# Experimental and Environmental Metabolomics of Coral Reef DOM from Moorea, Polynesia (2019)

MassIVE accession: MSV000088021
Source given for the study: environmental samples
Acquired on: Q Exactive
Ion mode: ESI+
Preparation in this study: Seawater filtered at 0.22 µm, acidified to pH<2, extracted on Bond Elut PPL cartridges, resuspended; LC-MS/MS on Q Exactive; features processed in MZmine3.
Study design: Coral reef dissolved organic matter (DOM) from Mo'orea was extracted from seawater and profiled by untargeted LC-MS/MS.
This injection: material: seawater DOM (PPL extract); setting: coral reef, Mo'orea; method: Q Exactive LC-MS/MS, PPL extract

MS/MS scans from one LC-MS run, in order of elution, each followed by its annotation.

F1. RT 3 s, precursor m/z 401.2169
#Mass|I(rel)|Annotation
83.049|9|C5H7O+
101.060|37|C5H9O2+
111.044|73|C6H7O2+
129.055|74|C6H9O3+
147.065|42|C6H11O4+
153.092|1|
165.091|2|
183.102|32|C10H15O3+
201.112|100|C10H17O4+
255.159|7|C14H23O4+
311.150|2|
329.159|3|
401.217|5|C20H33O8+ precursor
Result: Ion formula C20H33O8+; adduct and structure open. Likely class: Carboxylic acids and derivatives. Estimated probability 1.00.

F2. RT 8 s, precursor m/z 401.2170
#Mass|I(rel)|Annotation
83.049|10|C5H7O+
101.060|34|C5H9O2+
111.044|73|C6H7O2+
129.055|75|C6H9O3+
147.065|41|C6H11O4+
153.091|1|
165.091|2|
183.102|30|C10H15O3+
201.112|100|C10H17O4+
255.159|7|C14H23O4+
273.170|1|
311.149|2|
329.160|4|C16H25O7+
401.216|5|C20H33O8+ precursor
Result: Ion formula C20H33O8+; adduct and structure open. Likely class: Carboxylic acids and derivatives. Estimated probability 1.00.

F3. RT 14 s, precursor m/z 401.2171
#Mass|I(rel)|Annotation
83.049|11|C5H7O+
101.060|38|C5H9O2+
111.044|76|C6H7O2+
129.055|74|C6H9O3+
147.065|41|C6H11O4+
165.091|1|
183.102|34|C10H15O3+
201.112|100|C10H17O4+
255.159|7|C14H23O4+
311.150|3|
329.160|4|
401.217|4|C20H33O8+ precursor
Result: Ion formula C20H33O8+; adduct and structure open. Likely class: Carboxylic acids and derivatives. Estimated probability 1.00.

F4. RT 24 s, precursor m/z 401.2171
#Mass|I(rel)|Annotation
83.049|9|C5H7O+
101.060|31|C5H9O2+
111.044|65|C6H7O2+
129.055|69|C6H9O3+
147.065|35|C6H11O4+
153.091|1|
165.092|1|
183.102|31|C10H15O3+
201.112|100|C10H17O4+
255.159|7|C14H23O4+
311.149|2|
329.159|3|
401.217|5|C20H33O8+ precursor
Result: Ion formula C20H33O8+; adduct and structure open. Likely class: Carboxylic acids and derivatives. Estimated probability 1.00.

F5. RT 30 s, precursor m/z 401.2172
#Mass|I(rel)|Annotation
80.948|2|
83.049|11|C5H7O+
87.870|2|
101.060|32|C5H9O2+
105.070|2|
111.044|69|C6H7O2+
129.055|72|C6H9O3+
137.096|2|
147.065|39|C6H11O4+
162.166|2|
177.073|2|
183.102|30|C10H15O3+
187.826|2|
201.112|100|C10H17O4+
255.160|6|
311.148|2|
329.160|4|
335.795|2|
401.218|6|C20H33O8+ precursor
Result: Ion formula C20H33O8+; adduct and structure open. Estimated probability 1.00.

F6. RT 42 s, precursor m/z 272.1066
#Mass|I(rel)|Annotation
84.081|4|C5H10N+
85.029|7|C4H5O2+
86.097|4|C5H12N+
87.044|6|C4H7O2+
91.039|4|C3H7O3+
93.055|7|C3H9O3+
97.028|4|C5H5O2+
100.076|3|C5H10NO+
109.076|19|C6H9N2+
116.071|2|C5H10NO2+
122.071|7|C6H8N3+
123.080|4|
127.031|4|
127.039|2|C6H7O3+
128.071|2|C6H10NO2+
129.048|8|C5H9N2S+
141.048|10|C6H9N2S+
142.056|10|
145.050|5|
163.060|4|
164.082|3|C8H10N3O+
170.075|20|C7H12N3S+
177.091|2|
181.043|15|C8H9N2OS+
182.093|17|C8H12N3O2+
192.077|8|C9H10N3O2+
212.085|17|C9H14N3OS+
212.126|3|
213.069|36|C9H13N2O2S+
214.144|10|
224.103|6|C10H14N3O3+
230.096|50|C9H16N3O2S+
240.081|10|C10H14N3O2S+
254.139|2|
254.176|5|
272.106|100|C11H18N3O3S+ precursor
Result: Likely formula C11H17N3O3S ([M+H]+, ion C11H18N3O3S+). Likely class: Carboxylic acids and derivatives. Estimated probability 0.96.
Candidates for C11H17N3O3S [M+H]+, with the chance of each: COC(=O)C(Cc1c(SC)ncn1C)NC(C)=O (in silico): 0.11; something else: 0.89

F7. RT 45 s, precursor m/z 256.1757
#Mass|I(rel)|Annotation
87.044|2|
89.060|100|C4H9O2+ (*CCOCCO)
97.028|2|
107.070|2|
115.056|3|
133.086|69|C6H13O3+ (*CCOCCOCCO)
151.097|6|C6H15O4+ (*OCCOCCOCCO)
159.083|2|
177.112|9|C8H17O4+ (*CCOCCOCCOCCO)
195.123|5|C8H19O5+ (*OCCOCCOCCOCCO)
196.133|2|
203.108|2|
238.141|2|
238.180|1|
239.149|73|C10H23O6+
Result: [M+NH4]+ of C10H22O6: pentaethylene glycol, OCCOCCOCCOCCOCCO. Likely class: Organooxygen compounds. Estimated probability 0.91.
Candidates for C10H22O6 [M+NH4]+, with the chance of each: pentaethylene glycol, OCCOCCOCCOCCOCCO: 0.91; something else: 0.09

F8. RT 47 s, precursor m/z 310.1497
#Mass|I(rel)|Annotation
75.044|5|C3H7O2+
83.049|6|C5H7O+
84.045|4|C4H6NO+
85.029|14|C4H5O2+
87.044|16|C4H7O2+
95.049|6|C6H7O+
97.028|7|C5H5O2+
98.060|14|C5H8NO+
99.044|11|C5H7O2+
102.055|5|C4H8NO2+
103.039|27|C4H7O3+
109.065|4|C7H9O+
111.044|12|C6H7O2+
116.071|23|C5H10NO2+
124.112|20|C8H14N+
126.055|7|C6H8NO2+
127.039|6|C6H7O3+
129.055|6|C6H9O3+
130.086|26|C6H12NO2+
139.039|5|C7H7O3+
140.071|5|C7H10NO2+
144.066|19|C6H10NO3+
148.097|39|C6H14NO3+
158.081|100|C7H12NO3+
165.055|7|C9H9O3+
213.124|17|
218.102|51|C9H16NO5+
242.103|5|C11H16NO5+
250.145|5|
260.113|5|C11H18NO6+
265.118|6|
278.124|19|C11H20NO7+
292.115|7|
292.141|15|
292.192|7|
293.113|17|
Result: Ion formula C12H24NO8+; adduct and structure open. Estimated probability 0.97.

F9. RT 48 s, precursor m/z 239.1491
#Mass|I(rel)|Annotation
84.081|3|
87.044|2|
89.060|100|C4H9O2+
107.070|2|
115.039|3|
130.050|1|
133.086|44|C6H13O3+
151.097|3|
177.113|4|C8H17O4+
195.124|2|
221.096|2|
221.131|3|
224.053|4|
Result: Ion formula C10H23O6+; adduct and structure open. Likely class: Organooxygen compounds. Estimated probability 1.00.

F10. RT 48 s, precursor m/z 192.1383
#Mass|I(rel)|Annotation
84.045|1|
86.060|1|
88.076|1|
91.054|1|
97.028|1|
97.065|1|
98.060|1|
99.044|1|
100.076|2|C5H10NO+
109.065|1|
113.060|1|
114.055|1|
118.086|1|
119.049|32|C8H7O+
128.071|1|
132.065|1|
142.086|1|
146.060|1|
146.096|1|
148.112|1|
156.065|1|
160.087|1|
160.098|1|
164.107|1|
174.091|1|
174.113|2|
174.128|2|C12H16N+
192.138|100|C12H18NO+ precursor
Result: Ion formula C12H18NO+; adduct and structure open. Likely class: Benzene and substituted derivatives. Estimated probability 1.00.

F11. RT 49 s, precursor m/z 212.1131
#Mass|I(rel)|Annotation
81.034|4|C5H5O+
84.081|3|
85.029|100|C4H5O2+
87.044|10|C4H7O2+
89.060|24|C4H9O2+
91.039|9|C3H7O3+
94.065|6|
97.028|18|C5H5O2+
99.044|25|C5H7O2+
103.039|5|C4H7O3+
109.029|5|C6H5O2+
115.039|3|
115.056|3|
119.061|8|
120.081|3|
121.032|7|
126.091|10|
127.039|80|C6H7O3+
129.055|7|C6H9O3+
133.086|11|C6H13O3+
141.055|4|C7H9O3+
145.050|69|C6H9O4+
152.071|4|
159.065|12|C7H11O4+
159.082|5|
163.060|42|C6H11O5+
167.037|5|
176.056|4|
177.076|5|C7H13O5+
180.087|3|
194.066|12|
194.082|4|
194.118|3|
194.153|3|
195.093|3|
195.123|18|
Result: Likely formula C7H14O6 ([M+NH4]+, ion C7H18NO6+). Likely class: Organooxygen compounds. Estimated probability 0.95.
Candidates for C7H14O6 [M+NH4]+, with the chance of each: Methyl beta-galactoside, COC1OC(CO)C(O)C(O)C1O: 0.49; 1-(5-hydroxy-4-methoxy-1,3-dioxan-2-yl)ethane-1,2-diol, COC1OC(C(O)CO)OCC1O: 0.11; something else: 0.40

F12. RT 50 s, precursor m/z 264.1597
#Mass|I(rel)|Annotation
86.060|1|C4H8NO+
101.060|1|C5H9O2+
110.060|1|C6H8NO+
111.044|1|C6H7O2+
119.086|1|C9H11+
124.076|1|C7H10NO+
125.060|1|C7H9O2+
126.055|1|C6H8NO2+
129.055|1|C6H9O3+
134.096|1|C9H12N+
142.050|1|C6H8NO3+
144.066|4|C6H10NO3+
160.113|1|C11H14N+
162.091|1|C10H12NO+
176.107|1|C11H14NO+
190.070|1|
190.123|1|C12H16NO+
202.123|1|C13H16NO+
204.103|1|C12H14NO2+
204.139|1|C13H18NO+
218.117|2|C13H16NO2+
220.131|1|
246.113|4|
246.151|2|
264.160|100|C15H22NO3+ precursor
Result: Ion formula C15H22NO3+; adduct and structure open. Estimated probability 0.95.

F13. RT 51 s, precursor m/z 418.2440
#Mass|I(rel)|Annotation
83.049|6|C5H7O+
97.029|1|
101.060|22|C5H9O2+
111.044|50|C6H7O2+
129.055|54|C6H9O3+
147.065|31|C6H11O4+
183.102|24|C10H15O3+
201.112|100|C10H17O4+
255.159|6|C14H23O4+
273.113|1|
291.088|1|
301.071|1|
311.150|4|
329.160|13|
337.092|2|
347.077|1|
347.114|1|
355.103|1|
365.088|2|
365.124|2|
383.097|4|
383.206|1|
401.106|1|
401.218|30|C20H33O8+
Result: Formula C20H32O8, ion [M+NH4]+. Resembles (AA-BD)2 cylic (O=C1CCCCC(=O)OCCCCOC(=O)CCCCC(=O)OCCCCO1) but not peak for peak; possibly an isomer.

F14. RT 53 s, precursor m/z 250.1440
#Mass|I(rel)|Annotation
83.049|3|C5H7O+
84.045|3|C4H6NO+
85.029|2|C4H5O2+
87.044|2|C4H7O2+
95.049|3|C6H7O+
96.045|2|C5H6NO+
97.028|2|C5H5O2+
109.065|2|C7H9O+
110.060|2|C6H8NO+
111.044|8|C6H7O2+
112.076|2|C6H10NO+
115.075|2|C6H11O2+
119.086|2|C9H11+
126.055|5|C6H8NO2+
128.071|3|C6H10NO2+
129.055|3|C6H9O3+
130.050|4|C5H8NO3+
138.055|9|C7H8NO2+
140.071|3|C7H10NO2+
141.055|2|C7H9O3+
143.070|6|C7H11O3+
152.071|3|C8H10NO2+
161.081|4|
168.066|4|C8H10NO3+
176.106|2|C11H14NO+
186.077|2|
190.086|2|C11H12NO2+
196.097|3|C10H14NO3+
200.092|2|
204.103|3|C12H14NO2+
204.138|2|C13H18NO+
214.107|3|
232.100|5|
232.117|3|
232.135|5|
250.144|100|C14H20NO3+ precursor
Result: Ion formula probably C14H20NO3+. Estimated probability 0.88.

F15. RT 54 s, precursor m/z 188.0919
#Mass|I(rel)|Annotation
82.065|10|C5H8N+
83.049|24|C5H7O+
84.045|43|C4H6NO+
84.081|2|
85.029|12|C4H5O2+
86.060|11|C4H8NO+
86.096|4|C5H12N+
96.044|10|C5H6NO+
97.028|8|C5H5O2+
97.065|2|
98.060|7|C5H8NO+
99.044|4|C5H7O2+
100.039|4|
100.076|8|C5H10NO+
102.055|2|
110.060|20|C6H8NO+
111.044|49|C6H7O2+
112.076|4|
114.055|22|C5H8NO2+
124.076|7|C7H10NO+
125.060|2|
126.055|39|C6H8NO2+
128.071|100|C6H10NO2+
129.055|13|C6H9O3+
138.055|6|C7H8NO2+
140.071|2|
142.050|4|
142.086|13|C7H12NO2+
146.081|22|C6H12NO3+
152.070|10|C8H10NO2+
152.107|2|
153.091|2|
156.066|9|C7H10NO3+
170.081|31|C8H12NO3+
170.117|6|
188.092|30|C8H14NO4+ precursor
Result: Ion formula C8H14NO4+; adduct and structure open. Likely class: Organooxygen compounds. Estimated probability 1.00.

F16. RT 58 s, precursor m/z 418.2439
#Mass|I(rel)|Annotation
83.049|7|C5H7O+
86.097|2|
97.028|3|
101.060|19|C5H9O2+
111.044|51|C6H7O2+
127.039|2|
129.055|55|C6H9O3+
139.039|2|
147.065|28|C6H11O4+
183.102|24|C10H15O3+
201.112|100|C10H17O4+
203.070|2|
229.086|2|
245.081|2|
247.097|2|
255.159|4|C14H23O4+
259.060|2|
273.076|3|
291.086|3|
301.071|2|
301.108|2|
311.148|3|
319.081|5|
319.118|3|
329.160|12|C16H25O7+
337.092|5|
347.083|3|
347.114|3|
355.102|3|
365.084|6|
365.130|4|
383.095|7|
383.135|2|
383.205|2|
401.107|3|
401.217|28|C20H33O8+
Result: Ion formula C20H36NO8+; adduct and structure open. Estimated probability 1.00.

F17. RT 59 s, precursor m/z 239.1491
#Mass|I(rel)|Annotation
83.049|1|
87.044|2|
89.060|100|C4H9O2+
107.070|2|
111.044|1|
115.039|2|
133.086|44|C6H13O3+
136.076|1|
151.097|4|
177.113|4|
195.124|2|
221.093|3|
221.131|2|
224.053|1|
Result: Ion formula C10H23O6+; adduct and structure open. Likely class: Organooxygen compounds. Estimated probability 1.00.

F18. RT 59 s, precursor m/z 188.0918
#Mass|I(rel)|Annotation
82.029|2|
82.065|8|C5H8N+
83.049|21|C5H7O+
83.086|2|
84.045|83|C4H6NO+
85.029|17|C4H5O2+
86.060|16|C4H8NO+
87.044|2|
96.044|7|C5H6NO+
97.029|3|
98.060|8|C5H8NO+
99.044|3|
100.039|3|
100.076|10|C5H10NO+
101.060|1|
102.055|2|
110.060|16|C6H8NO+
111.044|50|C6H7O2+
112.076|2|
114.055|21|C5H8NO2+
124.076|6|C7H10NO+
125.060|2|
126.055|71|C6H8NO2+
128.071|100|C6H10NO2+
129.055|11|C6H9O3+
138.055|3|
140.071|2|
142.050|4|
142.086|11|C7H12NO2+
146.061|2|
146.081|37|C6H12NO3+
152.071|10|C8H10NO2+
156.066|15|C7H10NO3+
170.081|31|C8H12NO3+
170.117|3|
188.092|33|C8H14NO4+ precursor
Result: Ion formula C8H14NO4+; adduct and structure open. Likely class: Organooxygen compounds. Estimated probability 1.00.
